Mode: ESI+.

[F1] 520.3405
60.0809 1 C3H10N+
86.0967 1 C5H12N+
104.1068 20 C5H14NO+
105.1102 1
124.9987 1
184.0733 13 C5H15NO4P+
185.0762 1
258.1092 1
502.3294 4 C26H49NO6P+ loss of H2O
503.3297 1
520.3400 100 C26H51NO7P+ (precursor)
-> LPC 18:2, C26H50NO7P, [M+H]+; lysophosphatidylcholine by its class-specific fragments. RT 1.2 min.

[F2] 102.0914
51.0226 30 C4H3+ loss of CH9NO
58.0539 43
58.0651 100 C3H8N+ loss of C2H4O
59.0678 51
-> Composition C5H12NO+; not identified further. Confidence 1.00. RT 0.6 min.

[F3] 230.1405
82.0644 1 C5H8N+
124.0867 3 C6H10N3+
131.0628 1
132.0553 1 C7H6N3+ loss of C5H10N2
139.1059 1
148.0868 2 C8H10N3+ loss of C4H6N2
162.1035 1
172.0877 2 C10H10N3+ loss of C2H6N2
173.1067 2 C11H13N2+ loss of CH3N3
174.1005 1
189.1130 13 C10H13N4+ loss of C2H3N
190.0976 2
190.1323 1
191.1256 1
213.1135 6 C12H13N4+ loss of NH3
214.1127 2
216.1113 1
230.1404 100 C12H16N5+ (precursor)
-> Composition C12H16N5+; not identified further. Confidence 0.91. RT 0.9 min.

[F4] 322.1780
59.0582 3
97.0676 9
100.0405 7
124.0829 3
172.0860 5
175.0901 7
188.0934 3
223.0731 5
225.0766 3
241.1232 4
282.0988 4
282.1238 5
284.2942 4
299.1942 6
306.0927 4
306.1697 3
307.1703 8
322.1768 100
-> No annotation. RT 2.9 min.

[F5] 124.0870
53.0382 19 C4H5+ loss of C2H5N3
55.0534 15 C4H7+ loss of C2H3N3
56.0487 25 C3H6N+ loss of C3H4N2
57.0520 11
66.0333 74 C4H4N+ loss of C2H6N2
67.0288 100 C3H3N2+ loss of C3H7N
68.0121 22
68.0225 14
80.0498 11 C5H6N+ loss of CH4N2
81.0446 22 C4H5N2+ loss of C2H5N
82.0572 13
83.0602 54 C4H7N2+ loss of C2H3N
84.0550 12 C3H6N3+ loss of C3H4
96.0662 13
107.0613 11
108.0539 19
109.0754 16
124.0865 38 C6H10N3+ (precursor)
-> Composition C6H10N3+; not identified further. Class: Diazines. Possibly formed in the source. Confidence 1.00. RT 0.4 min.

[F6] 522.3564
60.0807 5 C3H10N+
86.0964 17 C5H12N+
104.1070 79 C5H14NO+
105.1102 6
124.9996 8 C2H6O4P+
166.0634 3
184.0737 100 C5H15NO4P+
185.0773 7
504.3454 3
-> Level 3: LPC 18:1 | C26H52NO7P | [M+H]+. Double-bond position and branching are not determined. RT 1.6 min.

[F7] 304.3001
57.0699 15 C4H9+
58.0651 34 C3H8N+
71.0475 14
80.0502 36 C5H6N+
86.0568 13
91.0535 100 C7H7+
106.0640 13
124.0863 29
128.9509 10
131.0565 14
147.0906 11
181.0637 11
187.1234 12
207.1244 15
212.2362 9 C14H30N+ loss of C7H8
280.1583 21
288.2285 11
297.1253 10
-> Composition C21H38N+; not identified further. Class: Benzene and substituted derivatives. Confidence 1.00. RT 1.1 min.

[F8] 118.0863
58.0646 7 C3H8N+ loss of C2H4O2
59.0491 4 C3H7O+ loss of C2H5NO
59.0725 22
60.0439 2 C2H6NO+ loss of C3H6O
61.0643 3 C3H9O+ loss of C2H3NO
94.0396 1
102.0931 1
118.0861 100 C5H12NO2+ (precursor)
-> Composition C5H12NO2+; not identified further. Confidence 1.00. RT 2.2 min.
Chance of each structure for C5H12NO2 [M]+: methoxycarbonyl(trimethyl)azanium, COC(=O)[N+](C)(C)C, p=25% | C[N+](C)(C)COC=O (in silico), p=4% | other, p=71%

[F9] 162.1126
53.0378 11 C4H5+
54.0327 12
57.0331 21 C3H5O+
58.0649 30 C3H8N+
59.0725 40
60.0803 44 C3H10N+
66.0335 100 C4H4N+ loss of C3H12O3
79.0540 9 C6H7+ loss of CH9NO3
80.0493 42 C5H6N+ loss of C2H10O3
83.0607 15
85.0280 38 C4H5O2+ loss of C3H11NO
94.0407 11 C6H6O+•
102.0923 14
106.0640 19
107.0605 70
117.0566 18
123.0553 15
124.0862 17
-> Composition C7H16NO3+; not identified further. Confidence 1.00. RT 0.5 min.

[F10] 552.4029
60.0813 10 C3H10N+
86.0970 28 C5H12N+
88.0385 7 C3H6NO2+
90.9769 6
99.0787 6
104.1076 87 C5H14NO+
105.1118 5
142.9380 19
146.0939 9
184.0741 100 C5H15NO4P+
185.0748 11
216.1636 6
258.1086 12
320.1599 8
322.1761 5
428.2180 6
454.2057 9
552.4052 7 C28H59NO7P+ (precursor)
-> [M+H]+ of LPC 20:0, C28H58NO7P (rule-based lipid annotation). Branching and the place of the chain on the backbone are not determined. RT 3.1 min.

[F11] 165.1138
66.0336 5 C4H4N+ loss of C4H9N3
84.9590 5
107.0603 70 C6H7N2+ loss of C2H6N2
108.0635 7
109.0742 4
121.0752 4
123.0806 6
124.0866 68 C6H10N3+ loss of C2H3N
125.0829 8 C5H9N4+ loss of C3H4
126.0779 4
148.0866 100 C8H10N3+ loss of NH3
149.0887 20
165.1133 52 C8H13N4+ (precursor)
-> Composition C8H13N4+; not identified further. Confidence 1.00. RT 0.6 min.

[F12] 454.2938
57.0689 3
62.0601 47 C2H8NO+
155.0077 3
216.0609 5
282.2793 5 C18H36NO+
313.2732 100 C19H37O3+
314.2773 24
393.2405 13 C19H38O6P+ loss of C2H7NO
394.2447 4
436.2820 35 C21H43NO6P+ loss of H2O
437.2881 6
454.2924 80 C21H45NO7P+ (precursor)
-> [M+H]+ of LPE 16:0, C21H44NO7P (rule-based lipid annotation). Branching and the place of the chain on the backbone are not determined. RT 1.5 min.

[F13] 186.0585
51.0229 1 C4H3+
54.0326 1
84.9588 1
93.0569 5 C6H7N+•
103.9537 1
106.0651 9 C7H8N+ loss of CH4O2S
107.0677 2
147.0536 1
150.0373 1 C8H8NS+ loss of 2 H2O
153.0910 1
168.0474 6 C8H10NOS+ loss of H2O
170.0463 1
186.0580 100 C8H12NO2S+ (precursor)
-> Ion C8H12NO2S+, likely [M+H]+ of C8H11NO2S; structure open. Class: Pyridines and derivatives. Confidence 0.93. RT 0.4 min.

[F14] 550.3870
55.0545 1
86.0956 9 C5H12N+
104.1067 15 C5H14NO+
161.0944 3
184.0721 24 C9H12O4+•
185.0771 5
230.1413 5
380.1487 1
460.7385 1
462.8253 3
532.3717 3
532.7025 1
550.3876 100 C28H57NO7P+ (precursor)
-> Level 3: LPC 20:1 | C28H56NO7P | [M+H]+. The chain is known only by its carbons and double bonds. RT 2.4 min.

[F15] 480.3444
60.0808 9 C3H10N+
83.0854 4 C6H11+
86.0966 36 C5H12N+
104.1071 100 C5H14NO+
105.1101 6
125.0000 22 C2H6O4P+
166.0629 12 C5H13NO3P+
181.0268 13 C5H10O5P+
184.0735 27 C5H15NO4P+
240.0998 8 C8H19NO5P+
339.2887 5 C21H39O3+
480.3446 11 C24H51NO6P+ (precursor)
-> Composition C24H51NO6P+; not identified further. Class: Glycerophospholipids. Confidence 1.00. RT 1.7 min.

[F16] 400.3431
59.0593 1
60.0806 4 C3H10N+
69.0689 1
71.0858 1 C5H11+
85.0287 13 C4H5O2+
85.1010 1 C6H13+
86.0309 2
165.0911 1 C10H13O2+
177.1117 1
237.1100 1
239.2350 1
255.1221 1
341.2690 3 C20H37O4+ loss of C3H9N
342.2737 1
361.1982 1
381.1123 1
383.1790 1
400.3424 100 C23H46NO4+ (precursor)
-> Level 3: CAR 16:0 | C23H45NO4 | [M+H]+. Branching and the place of the chain on the backbone are not determined. RT 1.6 min.

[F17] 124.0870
53.0382 15 C4H5+ loss of C2H5N3
54.0331 14 C3H4N+ loss of C3H6N2
55.0533 10 C4H7+ loss of C2H3N3
56.0489 28 C3H6N+ loss of C3H4N2
58.0651 16 C3H8N+ loss of C3H2N2
66.0335 97 C4H4N+ loss of C2H6N2
67.0302 76
68.0495 13 C4H6N+ loss of C2H4N2
70.0510 6
82.0519 9
83.0598 100 C4H7N2+ loss of C2H3N
84.0643 13
94.0648 10
95.0590 18
108.0562 15 C5H6N3+ loss of CH4
109.0510 10
109.0750 25
124.0860 21 C6H10N3+ (precursor)
-> Composition C6H10N3+; not identified further. Class: Diazines. Confidence 1.00. RT 0.9 min.

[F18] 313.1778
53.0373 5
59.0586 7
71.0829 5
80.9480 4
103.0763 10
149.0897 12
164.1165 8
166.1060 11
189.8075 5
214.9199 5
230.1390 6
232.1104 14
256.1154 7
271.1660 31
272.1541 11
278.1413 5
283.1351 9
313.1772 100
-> No confident match or formula. RT 2.7 min.

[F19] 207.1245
56.0485 7 C3H6N+
59.0612 19 C2H7N2+
66.0330 11 C4H4N+
80.0494 15 C5H6N+
83.0597 82 C4H7N2+
84.9597 44
95.0607 10 C5H7N2+
96.0680 11
107.0601 44 C6H7N2+
109.0732 10
121.0752 13 C7H9N2+ loss of C3H6N2O
123.0779 17
124.0868 100 C6H10N3+ loss of C4H5NO
125.0873 8
148.0867 29 C8H10N3+ loss of C2H5NO
149.0840 12 C9H11NO+•
165.1115 19
166.0957 7
-> Composition C10H15N4O+; not identified further. Confidence 0.91. RT 1.9 min.

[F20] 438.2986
55.0534 7
57.0332 4
57.0693 11
58.0653 5
69.0698 6
71.0849 6
84.0806 20 C5H10N+
85.1004 3
98.0943 3
99.1166 5
155.0104 6 C3H8O5P+
266.2846 100 C18H36N+
267.2892 16
284.2935 21 C18H38NO+
285.3040 5
398.1201 4
408.3268 4
420.2875 3
-> C21H44NO6P, [M+H]+: LPE O-16:1 or an isomer (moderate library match). Class: ether lysophosphatidylethanolamine. RT 1.8 min.

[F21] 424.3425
60.0810 2 C3H10N+
85.0277 19 C4H5O2+
95.0844 9
107.0842 3
161.1164 7 C8H17O3+
198.1858 6 C12H24NO+
253.2647 3
288.9145 5
300.1830 3
306.7501 5
344.2339 2
364.1833 4
383.0627 2
385.1156 3
407.2322 2
407.2742 5
408.3351 2
424.3418 100 C25H46NO4+ (precursor)
-> Level 3: CAR 18:2 | C25H45NO4 | [M+H]+. RT 1.4 min.

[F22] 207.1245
53.0377 6 C4H5+
66.0339 8 C4H4N+
80.0484 18 C5H6N+
82.0648 6 C5H8N+
83.0601 73 C4H7N2+
84.9592 92
107.0601 45 C6H7N2+
123.0787 26 C6H9N3+•
124.0870 100 C6H10N3+ loss of C4H5NO
125.0890 15
136.0945 6
148.0863 62 C8H10N3+ loss of C2H5NO
149.0848 7
150.0647 6
150.1014 12
163.0977 9 C8H11N4+ loss of C2H4O
165.1132 19 C8H13N4+ loss of C2H2O
167.1002 5
-> Composition C10H15N4O+; not identified further. Confidence 0.91. RT 0.1 min.

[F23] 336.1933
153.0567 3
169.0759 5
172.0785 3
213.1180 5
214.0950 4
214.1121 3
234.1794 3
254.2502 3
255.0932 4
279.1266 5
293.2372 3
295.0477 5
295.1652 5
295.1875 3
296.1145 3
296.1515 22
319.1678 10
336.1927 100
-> No confident match or formula. RT 0.5 min.

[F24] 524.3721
86.0958 2 C5H12N+
104.1066 21 C5H14NO+
105.1103 1
184.0731 15 C5H15NO4P+
185.0765 1
506.3597 5 C26H53NO6P+ loss of H2O
507.3635 1
524.3716 100 C26H55NO7P+ (precursor)
-> LPC 18:0, C26H54NO7P, [M+H]+; lysophosphatidylcholine by its class-specific fragments. Branching and the place of the chain on the backbone are not determined. RT 2.3 min.

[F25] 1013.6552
104.1067 75 C5H14NO+
105.1104 4
459.2482 25
460.2528 3
518.3204 100 C24H50NNaO7P+
519.3235 27
520.3254 12
1013.6574 33 C48H100N2NaO14P2+ (precursor)
-> Composition C48H100N2NaO14P2+; not identified further. Class: Glycerophospholipids. Confidence 0.99. RT 1.5 min.

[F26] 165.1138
53.0377 11 C4H5+
59.0600 7 C2H7N2+
66.0336 100 C4H4N+ loss of C4H9N3
67.0292 22 C3H3N2+ loss of C5H10N2
68.0495 11 C4H6N+ loss of C4H7N3
80.0493 27 C5H6N+ loss of C3H7N3
82.0521 8
83.0601 32 C4H7N2+ loss of C4H6N2
84.9375 5
95.0606 9 C5H7N2+ loss of C3H6N2
96.0682 31
107.0602 99 C6H7N2+ loss of C2H6N2
108.0591 12
122.0714 6 C6H8N3+ loss of C2H5N
123.0793 60 C6H9N3+•
124.0871 55 C6H10N3+ loss of C2H3N
125.0706 5
125.0890 7
-> Composition C8H13N4+; not identified further. Confidence 1.00. RT 0.2 min.

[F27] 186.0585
62.9285 5
64.9273 7
67.0413 4
78.0340 6 C5H4N+
92.0490 5 C6H6N+ loss of C2H6O2S
93.0570 91 C6H7N+•
94.0619 12
106.0651 100 C7H8N+ loss of CH4O2S
107.0687 10
133.0650 5
148.0882 4
150.0374 13 C8H8NS+ loss of 2 H2O
152.0328 4
157.0629 3
168.0483 7 C8H10NOS+ loss of H2O
171.0771 3
171.1056 3
173.1070 4
-> Ion C8H12NO2S+, likely [M+H]+ of C8H11NO2S; structure open. Class: Pyridines and derivatives. Confidence 0.97. RT 1.4 min.

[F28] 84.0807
55.0548 59 C4H7+ loss of CH3N
55.0793 4
56.0486 68 C3H6N+ loss of C2H4
57.0491 9
58.0653 43 C3H8N+ loss of C2H2
68.0494 100 C4H6N+ loss of CH4
70.0259 62
70.0653 16 C4H8N+ loss of CH2
84.0797 86 C5H10N+ (precursor)
-> Composition C5H10N+; not identified further. Confidence 0.94. RT 2.0 min.
Chance of each structure for C5H9N [M+H]+: N,N-dimethylprop-2-yn-1-amine, C#CCN(C)C, p=24% | 1,2,3,6-Tetrahydropyridine, C1=CCNCC1, p=6% | other, p=70%

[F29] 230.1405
66.0340 30 C4H4N+
67.0370 9
77.0392 13 C6H5+
82.0650 8 C5H8N+
107.0607 35 C6H7N2+
108.0646 9
124.0862 54 C6H10N3+
131.0595 13 C8H7N2+ loss of C4H9N3
146.0711 9 C8H8N3+ loss of C4H8N2
148.0865 100 C8H10N3+ loss of C4H6N2
149.0818 21 C7H9N4+ loss of C5H7N
149.0935 14
172.0863 40 C10H10N3+ loss of C2H6N2
173.0866 13
174.1000 10
189.1133 58 C10H13N4+ loss of C2H3N
190.1155 10
213.1144 27
-> Composition C12H16N5+; not identified further. Class: Diazines. Confidence 1.00. RT 1.4 min.

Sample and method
Source: Mus musculus
Study design: Metabolite profiles of mouse gastric antrum and corpus tissue are compared with their isolated glands. The design supports comparing antrum with corpus, and each tissue with its isolated glands.
Material: gastric antrum isolated glands
Method: lipidomics CSH positive MS/MS
Dataset: Metabolomics Workbench ST000354 - GNPS - Metabolite comparison of mouse gastric tissue and glands
Accession: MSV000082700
